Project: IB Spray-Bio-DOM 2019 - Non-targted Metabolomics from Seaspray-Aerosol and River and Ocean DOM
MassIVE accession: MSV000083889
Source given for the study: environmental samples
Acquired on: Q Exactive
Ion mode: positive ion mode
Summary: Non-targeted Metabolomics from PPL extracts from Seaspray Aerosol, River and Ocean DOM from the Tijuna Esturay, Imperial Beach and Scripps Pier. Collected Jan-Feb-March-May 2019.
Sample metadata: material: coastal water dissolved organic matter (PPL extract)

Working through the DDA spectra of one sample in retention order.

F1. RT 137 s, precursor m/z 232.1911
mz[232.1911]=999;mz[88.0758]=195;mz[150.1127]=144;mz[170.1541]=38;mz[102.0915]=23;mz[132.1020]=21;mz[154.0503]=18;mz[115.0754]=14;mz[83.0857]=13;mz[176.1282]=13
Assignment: The ion is C12H26NO3+. Confidence 1.00.
Peak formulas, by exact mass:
  83.0857 = C6H11+
  88.0758 = C4H10NO+
  102.0915 = C5H12NO+
  115.0754 = C6H11O2+
  132.1020 = C6H14NO2+
  150.1127 = C6H16NO3+ loss of C6H10
  170.1541 = C10H20NO+ loss of C2H6O2
  176.1282 = C8H18NO3+ loss of C4H8
  232.1911 = C12H26NO3+ precursor

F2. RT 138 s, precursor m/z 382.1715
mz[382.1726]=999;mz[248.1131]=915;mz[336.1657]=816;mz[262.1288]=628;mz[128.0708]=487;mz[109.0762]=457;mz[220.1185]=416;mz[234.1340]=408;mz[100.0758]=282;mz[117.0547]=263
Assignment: The ion is C15H28NO10+. Class: Carboxylic acids and derivatives. Confidence 1.00.
Peak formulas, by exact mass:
  100.0758 = C5H10NO+
  117.0547 = C5H9O3+
  128.0708 = C6H10NO2+
  220.1185 = C9H18NO5+
  234.1340 = C10H20NO5+
  248.1131 = C10H18NO6+
  262.1288 = C11H20NO6+
  336.1657 = C14H26NO8+ loss of CH2O2
  382.1726 = C15H28NO10+ precursor

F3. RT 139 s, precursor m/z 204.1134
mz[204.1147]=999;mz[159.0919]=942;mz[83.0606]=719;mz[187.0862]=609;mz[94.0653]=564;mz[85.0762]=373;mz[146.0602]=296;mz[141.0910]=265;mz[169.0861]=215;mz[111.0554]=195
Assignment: Tentative: 4-Aminoantipyrine (C11H13N3O, [M+H]+), O=c1c(N)c(C)n(C)n1-c1ccccc1, or a close isomer. Compound class: Azoles.
Peak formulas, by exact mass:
  83.0606 = C4H7N2+
  85.0762 = C4H9N2+
  94.0653 = C6H8N+
  111.0554 = C5H7N2O+ loss of C6H7N
  146.0602 = C9H8NO+ loss of C2H6N2
  159.0919 = C10H11N2+ loss of CH3NO
  187.0862 = C11H11N2O+ loss of NH3
  204.1147 = C11H14N3O+ precursor

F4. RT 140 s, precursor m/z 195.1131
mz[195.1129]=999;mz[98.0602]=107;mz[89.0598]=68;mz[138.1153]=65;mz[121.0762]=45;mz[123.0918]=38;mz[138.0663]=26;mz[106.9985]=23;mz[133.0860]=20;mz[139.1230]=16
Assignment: The ion is C10H15N2O2+. Confidence 0.99.
Peak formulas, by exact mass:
  98.0602 = C5H8NO+ loss of C5H7NO
  121.0762 = C7H9N2+ loss of C3H6O2
  123.0918 = C7H11N2+ loss of C3H4O2
  139.1230 = C8H15N2+ loss of C2O2
  195.1129 = C10H15N2O2+ precursor

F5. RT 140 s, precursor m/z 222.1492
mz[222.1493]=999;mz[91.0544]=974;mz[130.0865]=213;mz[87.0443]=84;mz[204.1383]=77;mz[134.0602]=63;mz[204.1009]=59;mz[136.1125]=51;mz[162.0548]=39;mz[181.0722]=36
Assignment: The ion is C13H20NO2+. Confidence 1.00.
Peak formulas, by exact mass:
  87.0443 = C4H7O2+
  91.0544 = C7H7+
  130.0865 = C6H12NO2+ loss of C7H8
  134.0602 = C8H8NO+ loss of C5H12O
  136.1125 = C9H14N+ loss of C4H6O2
  204.1383 = C13H18NO+ loss of H2O
  222.1493 = C13H20NO2+ precursor

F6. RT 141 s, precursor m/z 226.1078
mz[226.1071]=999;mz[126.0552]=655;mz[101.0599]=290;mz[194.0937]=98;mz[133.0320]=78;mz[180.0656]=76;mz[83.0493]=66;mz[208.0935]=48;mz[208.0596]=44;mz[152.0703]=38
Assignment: Ion C11H16NO4+, likely [M+H]+ of C11H15NO4; structure open. Confidence 0.90.
Candidates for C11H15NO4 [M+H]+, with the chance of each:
  5-(3-hydroxy-2-methyl-4-oxo-1-pyridinyl)pentanoic acid, Cc1c(O)c(=O)ccn1CCCCC(=O)O (0.04)
  Cc1cc(O)cc(=O)n1CCCCC(=O)O (in silico) (0.04)
  4-(3,4-dimethyl-2,5-dioxopyrrol-1-yl)pentanoic acid, CC1=C(C)C(=O)N(C(C)CCC(=O)O)C1=O (0.03)
  other (0.89)
Peak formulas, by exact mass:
  83.0493 = C5H7O+
  101.0599 = C5H9O2+
  126.0552 = C6H8NO2+
  152.0703 = C8H10NO2+ loss of C3H6O2
  180.0656 = C9H10NO3+ loss of C2H6O
  226.1071 = C11H16NO4+ precursor

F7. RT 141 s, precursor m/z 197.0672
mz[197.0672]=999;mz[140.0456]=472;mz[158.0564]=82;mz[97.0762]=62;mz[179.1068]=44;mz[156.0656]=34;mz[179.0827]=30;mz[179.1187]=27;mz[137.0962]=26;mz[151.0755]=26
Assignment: Ion C7H9N4O3+, likely [M+H]+ of C7H8N4O3; structure open. Confidence 0.99.
Candidates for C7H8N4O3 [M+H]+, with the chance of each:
  1,7-dimethyluric acid, Cn1c(=O)[nH]c2[nH]c(=O)n(C)c2c1=O (0.16)
  other (0.84)
Peak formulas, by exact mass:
  97.0762 = C5H9N2+ loss of C2N2O3
  140.0456 = C5H6N3O2+ loss of C2H3NO
  158.0564 = C5H8N3O3+ loss of C2HN
  197.0672 = C7H9N4O3+ precursor

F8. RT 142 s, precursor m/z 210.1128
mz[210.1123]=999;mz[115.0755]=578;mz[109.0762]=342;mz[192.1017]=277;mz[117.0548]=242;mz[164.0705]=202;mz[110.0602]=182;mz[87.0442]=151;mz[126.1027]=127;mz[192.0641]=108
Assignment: The ion is C11H16NO3+. Confidence 1.00.
Peak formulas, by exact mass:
  87.0442 = C4H7O2+
  110.0602 = C6H8NO+
  115.0755 = C6H11O2+ loss of C5H5NO
  117.0548 = C5H9O3+ loss of C6H7N
  164.0705 = C9H10NO2+ loss of C2H6O
  192.1017 = C11H14NO2+ loss of H2O
  210.1123 = C11H16NO3+ precursor

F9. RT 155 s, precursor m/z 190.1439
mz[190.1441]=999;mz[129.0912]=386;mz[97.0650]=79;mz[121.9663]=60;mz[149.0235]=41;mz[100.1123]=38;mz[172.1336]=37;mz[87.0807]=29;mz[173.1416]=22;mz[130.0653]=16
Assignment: The ion is C9H20NO3+. Confidence 0.97.
Peak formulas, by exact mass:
  87.0807 = C5H11O+
  97.0650 = C6H9O+ loss of C3H11NO2
  100.1123 = C6H14N+ loss of C3H6O3
  129.0912 = C7H13O2+ loss of C2H7NO
  172.1336 = C9H18NO2+ loss of H2O
  190.1441 = C9H20NO3+ precursor

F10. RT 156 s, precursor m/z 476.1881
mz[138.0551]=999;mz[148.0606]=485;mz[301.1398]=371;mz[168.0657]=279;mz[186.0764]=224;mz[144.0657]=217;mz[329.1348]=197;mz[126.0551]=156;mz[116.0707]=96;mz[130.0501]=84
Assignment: Putatively (anNAM)-Ae (C19H29N3O11, [M+H]+): CC(=O)NC1C2OCC(O2)C(O)C1OC(C)C(=O)NC(C)C(=O)NC(CCC(=O)O)C(=O)O. Belongs to Organic acids and derivatives / Carboxylic acids and derivatives.
Peak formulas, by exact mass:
  116.0707 = C5H10NO2+
  126.0551 = C6H8NO2+
  130.0501 = C5H8NO3+
  138.0551 = C7H8NO2+
  144.0657 = C6H10NO3+
  148.0606 = C5H10NO4+ from *NC(CCC(=O)O)C(=O)O
  168.0657 = C8H10NO3+
  186.0764 = C8H12NO4+ from *C1C(O)C2COC(O2)C1NC(C)=O
  301.1398 = C13H21N2O6+ from *C(C)NC(=O)C(C)OC1C(O)C2COC(O2)C1NC(C)=O
  329.1348 = C14H21N2O7+ from *C(=O)C(C)NC(=O)C(C)OC1C(O)C2COC(O2)C1NC(C)=O

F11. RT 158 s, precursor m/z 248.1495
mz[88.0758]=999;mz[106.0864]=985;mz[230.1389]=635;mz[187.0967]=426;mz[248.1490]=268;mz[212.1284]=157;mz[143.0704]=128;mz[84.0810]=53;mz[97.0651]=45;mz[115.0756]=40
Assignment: Ion C11H22NO5+, likely [M+H]+ of C11H21NO5; structure open. Confidence 1.00.
Candidates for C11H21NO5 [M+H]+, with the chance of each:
  7-[bis(2-hydroxyethyl)amino]-7-oxoheptanoic acid, O=C(O)CCCCCC(=O)N(CCO)CCO (0.30)
  O=C(O)CCCCCC(=O)OCCNCCO (in silico) (0.09)
  other (0.61)
Peak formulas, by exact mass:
  84.0810 = C5H10N+
  88.0758 = C4H10NO+
  97.0651 = C6H9O+
  106.0864 = C4H12NO2+
  115.0756 = C6H11O2+
  143.0704 = C7H11O3+
  187.0967 = C9H15O4+ loss of C2H7NO
  212.1284 = C11H18NO3+ loss of 2 H2O
  230.1389 = C11H20NO4+ loss of H2O
  248.1490 = C11H22NO5+ precursor

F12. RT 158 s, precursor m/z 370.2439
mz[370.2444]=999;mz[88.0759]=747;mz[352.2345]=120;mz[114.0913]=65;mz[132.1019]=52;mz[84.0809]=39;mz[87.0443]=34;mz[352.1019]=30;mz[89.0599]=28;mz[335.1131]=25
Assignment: The ion is C16H36NO8+. Confidence 0.99.
Peak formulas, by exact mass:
  84.0809 = C5H10N+
  87.0443 = C4H7O2+
  88.0759 = C4H10NO+
  114.0913 = C6H12NO+
  132.1019 = C6H14NO2+
  370.2444 = C16H36NO8+ precursor
